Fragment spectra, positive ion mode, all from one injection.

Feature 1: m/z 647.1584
+ (up to 10%): m/z 58.0899, 82.9302, 106.9124, 125.1404, 131.8668, 131.9573, 180.0708, 292.1462, 336.4118, 449.0949
++ (10 to 50%): m/z 323.0516 [C16H12NaO6+]
+++ (over 50%): m/z 485.1048 [C22H22NaO11+], 647.1576 [precursor]
Best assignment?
Ion formula C28H32NaO16+; adduct and structure open. (p = 0.99). Retention time: 194 s.

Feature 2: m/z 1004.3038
+ (up to 10%): m/z 165.0545, 231.7786, 257.1177, 291.0845, 309.0978, 336.3257, 336.3669, 354.0988, 421.2847, 442.0638, 464.4805, 534.1638, 746.2872, 957.6334
++ (10 to 50%): m/z 147.0440 [C9H7O2+], 355.0807 [C19H15O7+]
+++ (over 50%): m/z 372.1074 [C19H18NO7+]
Annotation?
C46H54NO24+; most likely C46H53NO24 as [M+H]+. No structure assigned. Class: Indoles and derivatives. (p = 0.91). Retention time: 238 s.

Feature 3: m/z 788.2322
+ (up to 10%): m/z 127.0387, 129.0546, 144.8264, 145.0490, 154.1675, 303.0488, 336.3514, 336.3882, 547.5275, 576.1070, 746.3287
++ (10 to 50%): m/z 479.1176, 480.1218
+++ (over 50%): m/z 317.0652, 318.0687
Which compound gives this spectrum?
Unknown. Retention time: 224 s.

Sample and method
Source: Lathyrus oleraceus
MS platform: Orbitrap Fusion
This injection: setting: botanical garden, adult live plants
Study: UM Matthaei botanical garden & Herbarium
